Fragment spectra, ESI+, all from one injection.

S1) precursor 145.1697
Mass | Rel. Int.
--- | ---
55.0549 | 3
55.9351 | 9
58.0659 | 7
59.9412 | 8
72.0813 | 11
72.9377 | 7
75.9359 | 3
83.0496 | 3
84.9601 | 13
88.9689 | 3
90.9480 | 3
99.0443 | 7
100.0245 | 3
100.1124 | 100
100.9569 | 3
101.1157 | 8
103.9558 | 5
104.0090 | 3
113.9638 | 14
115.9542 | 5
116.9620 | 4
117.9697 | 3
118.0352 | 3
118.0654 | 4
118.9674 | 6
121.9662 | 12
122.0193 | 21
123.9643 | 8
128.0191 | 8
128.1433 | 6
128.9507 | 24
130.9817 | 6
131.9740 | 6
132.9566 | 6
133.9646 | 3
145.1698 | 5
Likely formula C8H20N2 ([M+H]+, ion C8H21N2+). Class: Organonitrogen compounds. RT 0.3 min.
Assigned peaks: m/z 58.0659 C3H8N+; m/z 72.0813 C4H10N+; m/z 100.1124 C6H14N+; m/z 128.1433 C8H18N+; m/z 145.1698 C8H21N2+ precursor

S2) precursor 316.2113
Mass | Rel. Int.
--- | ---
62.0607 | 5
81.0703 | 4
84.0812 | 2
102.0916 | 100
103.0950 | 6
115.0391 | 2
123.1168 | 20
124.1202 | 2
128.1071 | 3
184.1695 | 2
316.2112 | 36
Likely formula C16H29NO5 ([M+H]+, ion C16H30NO5+). Class: Fatty Acyls. RT 2.1 min.
Structure candidates for C16H29NO5 [M+H]+, most likely first: COC(=O)CCC(=O)OCCN1C(C)(C)CC(O)CC1(C)C (0.11); CC1(C)CC(OC(=O)CCCC(=O)O)CC(C)(C)N1CCO (in silico) (0.03); COC(=O)CCC(=O)OC1CC(C)(C)N(CCO)C(C)(C)C1 (in silico) (0.03); other (0.83)
Assigned peaks: m/z 62.0607 C2H8NO+; m/z 102.0916 C5H12NO+; m/z 123.1168 C9H15+; m/z 316.2112 C16H30NO5+ precursor

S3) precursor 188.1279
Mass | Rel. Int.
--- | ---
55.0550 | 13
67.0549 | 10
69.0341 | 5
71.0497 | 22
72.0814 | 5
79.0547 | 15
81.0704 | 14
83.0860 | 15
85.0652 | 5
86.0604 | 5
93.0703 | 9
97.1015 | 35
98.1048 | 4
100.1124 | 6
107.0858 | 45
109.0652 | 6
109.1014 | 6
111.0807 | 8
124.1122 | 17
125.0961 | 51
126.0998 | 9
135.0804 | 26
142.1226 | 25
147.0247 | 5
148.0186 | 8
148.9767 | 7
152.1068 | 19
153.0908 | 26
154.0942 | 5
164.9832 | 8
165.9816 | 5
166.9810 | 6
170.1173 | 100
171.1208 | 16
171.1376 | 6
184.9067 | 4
Likely formula C9H17NO3 ([M+H]+, ion C9H18NO3+). RT 2.3 min.
Structure candidates for C9H17NO3 [M+H]+, most likely first: 9-amino-9-oxononanoic acid, NC(=O)CCCCCCCC(=O)O (0.52); 8-amino-7-oxononanoic acid, CC(N)C(=O)CCCCCC(=O)O (0.07); 8-amino-2-methyl-8-oxooctanoic acid, CC(CCCCCC(N)=O)C(=O)O (0.05); other (0.36)
Assigned peaks: m/z 55.0550 C4H7+; m/z 67.0549 C5H7+; m/z 69.0341 C4H5O+; m/z 71.0497 C4H7O+; m/z 72.0814 C4H10N+; m/z 79.0547 C6H7+; m/z 81.0704 C6H9+; m/z 83.0860 C6H11+; m/z 85.0652 C5H9O+; m/z 86.0604 C4H8NO+; m/z 93.0703 C7H9+; m/z 97.1015 C7H13+; m/z 100.1124 C6H14N+; m/z 107.0858 C8H11+; m/z 109.0652 C7H9O+; m/z 109.1014 C8H13+; m/z 111.0807 C7H11O+; m/z 124.1122 C8H14N+; m/z 125.0961 C8H13O+; m/z 135.0804 C9H11O+; m/z 142.1226 C8H16NO+; m/z 152.1068 C9H14NO+; m/z 153.0908 C9H13O2+; m/z 170.1173 C9H16NO2+

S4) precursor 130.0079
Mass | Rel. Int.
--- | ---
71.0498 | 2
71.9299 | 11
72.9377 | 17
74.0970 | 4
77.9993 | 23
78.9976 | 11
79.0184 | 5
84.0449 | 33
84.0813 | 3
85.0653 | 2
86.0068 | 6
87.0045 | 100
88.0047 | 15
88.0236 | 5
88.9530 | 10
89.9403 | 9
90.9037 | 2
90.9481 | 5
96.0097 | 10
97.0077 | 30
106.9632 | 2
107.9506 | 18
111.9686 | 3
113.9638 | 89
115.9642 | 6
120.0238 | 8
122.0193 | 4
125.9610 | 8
No annotation. RT 2.4 min.

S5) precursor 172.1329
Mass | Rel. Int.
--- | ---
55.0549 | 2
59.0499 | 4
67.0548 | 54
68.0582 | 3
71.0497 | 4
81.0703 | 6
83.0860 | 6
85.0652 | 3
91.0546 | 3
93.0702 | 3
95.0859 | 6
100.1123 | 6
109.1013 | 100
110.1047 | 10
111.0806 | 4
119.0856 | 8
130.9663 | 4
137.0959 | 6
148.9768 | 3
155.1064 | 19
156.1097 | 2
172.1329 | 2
Ion formula C9H18NO2+; adduct and structure open. RT 2.6 min.
Assigned peaks: m/z 67.0548 C5H7+; m/z 81.0703 C6H9+; m/z 83.0860 C6H11+; m/z 95.0859 C7H11+; m/z 109.1013 C8H13+; m/z 111.0806 C7H11O+; m/z 119.0856 C9H11+; m/z 137.0959 C9H13O+; m/z 155.1064 C9H15O2+; m/z 172.1329 C9H18NO2+ precursor

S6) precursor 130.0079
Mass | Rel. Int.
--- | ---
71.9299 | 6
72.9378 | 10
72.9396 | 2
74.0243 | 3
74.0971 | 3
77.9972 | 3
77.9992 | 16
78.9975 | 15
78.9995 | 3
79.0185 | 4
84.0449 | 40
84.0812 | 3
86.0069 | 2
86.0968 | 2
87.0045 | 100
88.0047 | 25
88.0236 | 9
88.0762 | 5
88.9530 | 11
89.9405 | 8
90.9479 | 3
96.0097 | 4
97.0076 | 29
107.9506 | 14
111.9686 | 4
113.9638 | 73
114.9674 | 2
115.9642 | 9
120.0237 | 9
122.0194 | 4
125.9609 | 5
No confident match or formula. RT 2.9 min.

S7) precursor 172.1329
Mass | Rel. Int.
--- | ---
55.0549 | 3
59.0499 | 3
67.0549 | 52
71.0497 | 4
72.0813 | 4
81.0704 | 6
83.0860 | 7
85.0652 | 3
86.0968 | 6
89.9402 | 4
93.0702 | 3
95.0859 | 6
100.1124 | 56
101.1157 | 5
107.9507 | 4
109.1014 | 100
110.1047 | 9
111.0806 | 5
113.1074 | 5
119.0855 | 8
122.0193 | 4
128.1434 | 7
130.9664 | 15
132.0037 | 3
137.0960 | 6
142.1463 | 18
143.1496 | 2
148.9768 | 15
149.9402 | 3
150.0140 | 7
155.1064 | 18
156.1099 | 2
Ion formula C9H18NO2+; adduct and structure open. RT 3.0 min.
Assigned peaks: m/z 67.0549 C5H7+; m/z 71.0497 C4H7O+; m/z 81.0704 C6H9+; m/z 83.0860 C6H11+; m/z 95.0859 C7H11+; m/z 109.1014 C8H13+; m/z 111.0806 C7H11O+; m/z 119.0855 C9H11+; m/z 137.0960 C9H13O+; m/z 155.1064 C9H15O2+

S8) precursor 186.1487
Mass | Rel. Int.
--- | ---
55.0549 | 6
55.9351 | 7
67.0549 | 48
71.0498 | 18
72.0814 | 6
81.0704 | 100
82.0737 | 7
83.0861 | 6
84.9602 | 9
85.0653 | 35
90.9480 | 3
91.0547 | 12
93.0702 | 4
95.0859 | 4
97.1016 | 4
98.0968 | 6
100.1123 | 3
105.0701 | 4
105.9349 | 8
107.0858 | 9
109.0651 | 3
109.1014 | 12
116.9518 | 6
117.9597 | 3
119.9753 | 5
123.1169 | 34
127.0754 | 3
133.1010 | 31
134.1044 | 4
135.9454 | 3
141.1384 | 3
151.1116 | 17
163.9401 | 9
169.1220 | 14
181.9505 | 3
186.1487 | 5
Ion formula C10H20NO2+; adduct and structure open. RT 3.1 min.
Assigned peaks: m/z 55.0549 C4H7+; m/z 67.0549 C5H7+; m/z 71.0498 C4H7O+; m/z 81.0704 C6H9+; m/z 83.0861 C6H11+; m/z 85.0653 C5H9O+; m/z 91.0547 C7H7+; m/z 93.0702 C7H9+; m/z 95.0859 C7H11+; m/z 105.0701 C8H9+; m/z 107.0858 C8H11+; m/z 109.1014 C8H13+; m/z 123.1169 C9H15+; m/z 133.1010 C10H13+; m/z 151.1116 C10H15O+; m/z 169.1220 C10H17O2+; m/z 186.1487 C10H20NO2+ precursor

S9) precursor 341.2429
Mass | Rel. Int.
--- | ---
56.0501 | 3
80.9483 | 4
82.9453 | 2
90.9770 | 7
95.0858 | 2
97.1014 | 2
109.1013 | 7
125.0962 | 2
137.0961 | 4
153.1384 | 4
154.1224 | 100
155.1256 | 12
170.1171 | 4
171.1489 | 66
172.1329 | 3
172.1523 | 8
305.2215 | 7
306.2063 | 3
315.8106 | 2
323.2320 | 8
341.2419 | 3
Likely formula C18H32N2O4 ([M+H]+, ion C18H33N2O4+). RT 3.1 min.
Assigned peaks: m/z 109.1013 C8H13+; m/z 153.1384 C9H17N2+; m/z 154.1224 C9H16NO+; m/z 170.1171 C9H16NO2+; m/z 171.1489 C9H19N2O+; m/z 305.2215 C18H29N2O2+; m/z 323.2320 C18H31N2O3+; m/z 341.2419 C18H33N2O4+ precursor

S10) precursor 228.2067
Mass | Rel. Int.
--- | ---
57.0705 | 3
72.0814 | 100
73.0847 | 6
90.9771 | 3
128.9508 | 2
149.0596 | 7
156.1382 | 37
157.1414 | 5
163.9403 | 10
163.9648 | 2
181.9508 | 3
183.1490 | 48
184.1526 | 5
Ion formula C12H26N3O+; adduct and structure open. RT 3.2 min.
Assigned peaks: m/z 72.0814 C4H10N+; m/z 156.1382 C9H18NO+; m/z 183.1490 C10H19N2O+

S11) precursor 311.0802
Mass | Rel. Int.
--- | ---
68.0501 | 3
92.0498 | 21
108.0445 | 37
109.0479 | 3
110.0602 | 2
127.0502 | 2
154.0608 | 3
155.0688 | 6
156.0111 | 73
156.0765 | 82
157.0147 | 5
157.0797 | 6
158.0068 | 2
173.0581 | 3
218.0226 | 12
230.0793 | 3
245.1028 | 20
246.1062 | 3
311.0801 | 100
C12H14N4O4S, seen as [M+H]+. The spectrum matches Sulfadimethoxine, COc1cc(NS(=O)(=O)c2ccc(N)cc2)nc(OC)n1 (MSI level 2). The isomer Sulfadoxine (COc1ncnc(NS(=O)(=O)c2ccc(N)cc2)c1OC) fits about as well. RT 3.4 min.
Assigned peaks: m/z 92.0498 C6H6N+; m/z 108.0445 C6H6NO+; m/z 110.0602 C6H8NO+; m/z 127.0502 C5H7N2O2+; m/z 154.0608 C6H8N3O2+; m/z 156.0111 C6H6NO2S+; m/z 156.0765 C6H10N3O2+; m/z 218.0226 C6H8N3O4S+; m/z 245.1028 C12H13N4O2+; m/z 311.0801 C12H15N4O4S+ precursor

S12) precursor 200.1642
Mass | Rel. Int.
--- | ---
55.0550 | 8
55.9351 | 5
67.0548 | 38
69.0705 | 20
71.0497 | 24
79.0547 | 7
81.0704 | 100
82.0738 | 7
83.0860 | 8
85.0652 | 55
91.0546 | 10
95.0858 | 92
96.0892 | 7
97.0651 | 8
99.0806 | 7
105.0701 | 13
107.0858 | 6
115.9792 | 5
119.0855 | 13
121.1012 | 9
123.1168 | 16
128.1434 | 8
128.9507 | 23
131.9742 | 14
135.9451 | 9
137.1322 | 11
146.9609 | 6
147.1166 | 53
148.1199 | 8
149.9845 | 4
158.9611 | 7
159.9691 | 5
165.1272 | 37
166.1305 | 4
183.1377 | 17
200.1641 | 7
Ion formula C11H22NO2+; adduct and structure open. RT 3.4 min.
Assigned peaks: m/z 55.0550 C4H7+; m/z 67.0548 C5H7+; m/z 69.0705 C5H9+; m/z 71.0497 C4H7O+; m/z 79.0547 C6H7+; m/z 81.0704 C6H9+; m/z 83.0860 C6H11+; m/z 85.0652 C5H9O+; m/z 91.0546 C7H7+; m/z 95.0858 C7H11+; m/z 97.0651 C6H9O+; m/z 99.0806 C6H11O+; m/z 105.0701 C8H9+; m/z 107.0858 C8H11+; m/z 119.0855 C9H11+; m/z 121.1012 C9H13+; m/z 123.1168 C9H15+; m/z 137.1322 C10H17+; m/z 147.1166 C11H15+; m/z 165.1272 C11H17O+; m/z 183.1377 C11H19O2+; m/z 200.1641 C11H22NO2+ precursor

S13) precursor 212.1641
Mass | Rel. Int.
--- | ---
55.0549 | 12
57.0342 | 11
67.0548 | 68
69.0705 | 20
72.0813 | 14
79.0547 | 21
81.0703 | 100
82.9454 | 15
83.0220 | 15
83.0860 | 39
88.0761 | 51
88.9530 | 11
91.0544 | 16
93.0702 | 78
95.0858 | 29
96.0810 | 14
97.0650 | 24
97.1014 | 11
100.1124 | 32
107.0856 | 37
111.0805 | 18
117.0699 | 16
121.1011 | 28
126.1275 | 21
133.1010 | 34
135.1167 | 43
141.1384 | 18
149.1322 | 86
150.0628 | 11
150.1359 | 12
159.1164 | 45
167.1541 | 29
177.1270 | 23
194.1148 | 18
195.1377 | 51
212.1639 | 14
Ion formula C12H22NO2+; adduct and structure open. RT 3.6 min.
Assigned peaks: m/z 55.0549 C4H7+; m/z 57.0342 C3H5O+; m/z 67.0548 C5H7+; m/z 69.0705 C5H9+; m/z 79.0547 C6H7+; m/z 81.0703 C6H9+; m/z 83.0860 C6H11+; m/z 91.0544 C7H7+; m/z 93.0702 C7H9+; m/z 95.0858 C7H11+; m/z 97.0650 C6H9O+; m/z 97.1014 C7H13+; m/z 107.0856 C8H11+; m/z 111.0805 C7H11O+; m/z 117.0699 C9H9+; m/z 121.1011 C9H13+; m/z 133.1010 C10H13+; m/z 135.1167 C10H15+; m/z 149.1322 C11H17+; m/z 159.1164 C12H15+; m/z 177.1270 C12H17O+; m/z 195.1377 C12H19O2+; m/z 212.1639 C12H22NO2+ precursor

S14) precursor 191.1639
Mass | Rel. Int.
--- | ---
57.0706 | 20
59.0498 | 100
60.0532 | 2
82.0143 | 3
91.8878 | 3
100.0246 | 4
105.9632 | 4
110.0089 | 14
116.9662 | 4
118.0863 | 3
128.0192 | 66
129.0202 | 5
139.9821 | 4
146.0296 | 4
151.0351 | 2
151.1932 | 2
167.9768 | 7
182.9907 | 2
Likely formula C10H22O3 ([M+H]+, ion C10H23O3+). Class: Organooxygen compounds. RT 3.6 min.
Structure candidates for C10H22O3 [M+H]+, most likely first: 1-(1-butoxypropan-2-yloxy)propan-2-ol, CCCCOCC(C)OCC(C)O (0.27); 2-(2-butoxypropoxy)propan-1-ol, CCCCOC(C)COC(C)CO (0.05); 3-(3-butoxypropoxy)propan-1-ol, CCCCOCCCOCCCO (in silico) (0.03); 1-(2-butoxypropoxy)propan-2-ol, CCCCOC(C)COCC(C)O (0.03); other (0.62)
Assigned peaks: m/z 57.0706 C4H9+; m/z 59.0498 C3H7O+

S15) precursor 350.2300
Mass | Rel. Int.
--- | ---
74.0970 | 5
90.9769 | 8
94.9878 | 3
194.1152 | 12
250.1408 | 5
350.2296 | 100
Ion formula C18H33NNaO4+; adduct and structure open. RT 3.7 min.
Assigned peaks: m/z 74.0970 C4H12N+; m/z 194.1152 C9H17NNaO2+; m/z 250.1408 C12H21NNaO3+; m/z 350.2296 C18H33NNaO4+ precursor

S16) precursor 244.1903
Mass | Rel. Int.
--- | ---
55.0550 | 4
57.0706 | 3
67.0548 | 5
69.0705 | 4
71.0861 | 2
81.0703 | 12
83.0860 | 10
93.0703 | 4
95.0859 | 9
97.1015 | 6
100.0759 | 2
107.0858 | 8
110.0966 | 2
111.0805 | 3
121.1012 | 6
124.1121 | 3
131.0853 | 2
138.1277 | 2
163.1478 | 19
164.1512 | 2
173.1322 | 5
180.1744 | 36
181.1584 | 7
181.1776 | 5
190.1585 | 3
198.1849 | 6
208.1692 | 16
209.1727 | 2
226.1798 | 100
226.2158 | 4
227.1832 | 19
Likely formula C13H25NO3 ([M+H]+, ion C13H26NO3+). RT 3.8 min.
Structure candidates for C13H25NO3 [M+H]+, most likely first: 13-amino-13-oxotridecanoic acid, NC(=O)CCCCCCCCCCCC(=O)O (in silico) (0.21); other (0.79)
Assigned peaks: m/z 67.0548 C5H7+; m/z 69.0705 C5H9+; m/z 81.0703 C6H9+; m/z 83.0860 C6H11+; m/z 95.0859 C7H11+; m/z 97.1015 C7H13+; m/z 107.0858 C8H11+; m/z 121.1012 C9H13+; m/z 163.1478 C12H19+; m/z 173.1322 C13H17+; m/z 180.1744 C12H22N+; m/z 181.1584 C12H21O+; m/z 198.1849 C12H24NO+; m/z 208.1692 C13H22NO+; m/z 226.1798 C13H24NO2+

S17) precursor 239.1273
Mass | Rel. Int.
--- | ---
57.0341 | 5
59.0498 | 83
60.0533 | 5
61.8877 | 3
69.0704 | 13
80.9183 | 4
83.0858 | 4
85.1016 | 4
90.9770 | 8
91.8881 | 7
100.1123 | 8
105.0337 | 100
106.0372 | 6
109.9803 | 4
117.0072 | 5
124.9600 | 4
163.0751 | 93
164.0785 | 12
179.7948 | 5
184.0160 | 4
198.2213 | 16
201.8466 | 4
Likely formula C13H18O4 ([M+H]+, ion C13H19O4+). Class: Benzene and substituted derivatives. RT 3.9 min.
Structure candidates for C13H18O4 [M+H]+, most likely first: 1-(1-hydroxypropan-2-yloxy)propan-2-yl benzoate, CC(CO)OCC(C)OC(=O)c1ccccc1 (0.05); 3-(3-hydroxypropoxy)propyl benzoate, O=C(OCCCOCCCO)c1ccccc1 (0.04); 1-(2-hydroxypropoxy)propan-2-yl benzoate, CC(O)COCC(C)OC(=O)c1ccccc1 (0.03); other (0.88)
Assigned peaks: m/z 57.0341 C3H5O+; m/z 59.0498 C3H7O+; m/z 69.0704 C5H9+; m/z 83.0858 C6H11+; m/z 85.1016 C6H13+; m/z 105.0337 C7H5O+; m/z 163.0751 C10H11O2+

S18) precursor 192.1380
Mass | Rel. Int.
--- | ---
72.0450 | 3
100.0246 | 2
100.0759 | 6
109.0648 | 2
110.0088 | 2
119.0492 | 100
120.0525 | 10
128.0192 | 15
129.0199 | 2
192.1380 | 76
Ion formula C12H18NO+; adduct and structure open. Class: Benzene and substituted derivatives. RT 4.0 min.
Assigned peaks: m/z 100.0759 C5H10NO+; m/z 119.0492 C8H7O+; m/z 192.1380 C12H18NO+ precursor

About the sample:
MS platform: Q Exactive
Study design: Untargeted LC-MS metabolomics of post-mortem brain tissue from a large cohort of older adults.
Run type: blank
Study: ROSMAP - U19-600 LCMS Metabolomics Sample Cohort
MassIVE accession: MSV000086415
